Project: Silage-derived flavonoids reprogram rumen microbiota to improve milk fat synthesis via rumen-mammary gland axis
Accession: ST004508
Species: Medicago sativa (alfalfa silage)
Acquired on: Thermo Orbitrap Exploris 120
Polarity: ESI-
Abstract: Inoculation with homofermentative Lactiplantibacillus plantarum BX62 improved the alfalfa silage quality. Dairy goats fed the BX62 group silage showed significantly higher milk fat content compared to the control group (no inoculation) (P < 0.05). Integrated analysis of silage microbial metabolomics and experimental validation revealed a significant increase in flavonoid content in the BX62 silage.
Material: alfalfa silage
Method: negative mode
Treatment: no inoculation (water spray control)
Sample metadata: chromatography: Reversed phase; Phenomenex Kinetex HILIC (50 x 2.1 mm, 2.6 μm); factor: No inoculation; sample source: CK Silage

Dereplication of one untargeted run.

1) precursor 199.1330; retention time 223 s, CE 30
(59.0137, 9) C2H3O2-; (71.0500, 7) C4H7O-; (85.0655, 17) C5H9O-; (125.0967, 7) C8H13O- loss of C3H6O2; (153.1279, 6) C10H17O- loss of CH2O2; (154.1314, 6); (155.1077, 11) C9H15O2- loss of C2H4O; (155.1437, 50) C10H19O- loss of CO2; (156.8941, 10); (169.1232, 7) C10H17O2- loss of CH2O; (181.1226, 33) C11H17O2- loss of H2O; (199.1331, 999) C11H19O3- precursor
Assignment: The ion is C11H19O3-.

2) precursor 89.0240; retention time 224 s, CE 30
(41.0032, 18) C2HO- loss of CH4O2; (43.0188, 171) C2H3O- loss of CH2O2; (60.9928, 10) CHO3- loss of C2H4; (71.0135, 10) C3H3O2- loss of H2O; (87.0084, 7); (89.0240, 999) C3H5O3- precursor
Assignment: The ion is C3H5O3-. May be an in-source fragment.

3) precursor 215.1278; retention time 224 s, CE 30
(153.1279, 355) C10H17O- loss of CH2O3; (197.1175, 939) C11H17O3- loss of H2O; (198.1210, 87); (215.1279, 999) C11H19O4- precursor
Assignment: The ion is C11H19O4-.

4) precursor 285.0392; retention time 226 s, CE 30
(96.9597, 55); (257.0081, 480); (258.0114, 40); (272.0314, 999) C14H8O6-•; (273.0347, 93)
Assignment: The ion is C15H9O6-.

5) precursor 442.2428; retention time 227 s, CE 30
(59.0136, 92) C2H3O2-; (71.0136, 150) C3H3O2-; (85.0294, 19) C4H5O2-; (88.0401, 282) C3H6NO2-; (89.0243, 29) C3H5O3-; (96.9597, 48); (111.0811, 30) C7H11O-; (115.0032, 199) C4H3O4-; (116.0713, 28) C5H10NO2-; (116.9277, 18); (130.0865, 17) C6H12NO2-; (132.0296, 63) C4H6NO4-; (135.0308, 77); (137.0965, 28) C9H13O-; (171.1021, 35) C9H15O3-; (196.1330, 37) C11H18NO2-; (197.1179, 22) C11H17O3-; (209.1177, 47) C12H17O3-; (209.1541, 35) C13H21O2-; (211.1331, 29) C12H19O3-; (250.1805, 159) C15H24NO2-; (251.1618, 63); (280.1897, 17) C16H26NO3-; (285.0385, 19); (309.2055, 56) C18H29O4-; (326.2336, 23); (327.2164, 277) C18H31O5-; (328.2206, 33); (329.0656, 29); (351.1711, 19); (353.1885, 36); (369.1851, 36); (370.1891, 24); (380.2430, 21) C21H34NO5- loss of CH2O3; (398.2547, 126); (442.2407, 999) C22H36NO8- precursor
Assignment: Tentative composition C22H36NO8-.

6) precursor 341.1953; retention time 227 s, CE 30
(59.0136, 169) C2H3O2-; (74.0246, 32); (88.0401, 31); (89.0239, 37) C3H5O3-; (95.0501, 36) C6H7O-; (109.0653, 33) C7H9O-; (113.0604, 39) C6H9O2-; (125.0964, 39) C8H13O-; (130.0869, 148); (143.0708, 145) C7H11O3-; (151.1120, 38) C10H15O-; (165.1277, 33) C11H17O-; (171.1017, 57) C9H15O3-; (183.1381, 66) C11H19O2-; (185.1181, 36) C10H17O3-; (197.1172, 84) C11H17O3-; (199.1334, 31) C11H19O3-; (209.1178, 55) C12H17O3-; (227.1279, 137) C12H19O4-; (235.1333, 32) C14H19O3-; (239.1278, 31) C13H19O4-; (253.1429, 62) C14H21O4- loss of C4H8O2; (257.1374, 43) C13H21O5- loss of C5H8O; (263.1642, 728) C16H23O3- loss of C2H6O3; (264.1680, 87); (269.0447, 134); (279.1953, 288) C17H27O3- loss of CH2O3; (297.2060, 50) C17H29O4- loss of CO2; (298.1659, 54); (305.1743, 43) C18H25O4- loss of 2 H2O; (323.1843, 94) C18H27O5- loss of H2O; (341.1949, 999) C18H29O6- precursor
Assignment: Ion C18H29O6-, likely [M-H]- of C18H30O6; structure open.

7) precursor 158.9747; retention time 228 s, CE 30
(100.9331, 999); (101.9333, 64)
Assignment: Not annotated.

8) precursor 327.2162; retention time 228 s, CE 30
(57.0344, 10) C3H5O-; (59.0136, 98) C2H3O2-; (85.0292, 50) C4H5O2-; (87.0448, 9) C4H7O2-; (97.0655, 9) C6H9O-; (111.0810, 34) C7H11O-; (137.0971, 10) C9H13O-; (169.1229, 11) C10H17O2-; (171.1019, 28) C9H15O3-; (183.1383, 65) C11H19O2-; (195.1382, 18) C12H19O2-; (197.1174, 176) C11H17O3-; (198.1207, 17); (199.1331, 32) C11H19O3-; (207.1755, 10) C14H23O-; (209.1538, 126) C13H21O2-; (210.1580, 12); (211.1331, 40) C12H19O3-; (221.1527, 12); (223.1693, 49) C14H23O2-; (229.1441, 9) C12H21O4- loss of C6H10O; (233.1538, 33) C15H21O2- loss of C3H10O3; (239.1641, 35) C14H23O3- loss of C4H8O2; (251.1642, 212) C15H23O3- loss of C3H8O2; (252.1678, 25); (269.1745, 16) C15H25O4- loss of C3H6O; (291.1956, 40) C18H27O3- loss of 2 H2O; (309.2059, 113) C18H29O4- loss of H2O; (310.2090, 15); (327.2162, 999) C18H31O5- precursor
Assignment: The ion is C18H31O5-. Likely class: Fatty Acyls.
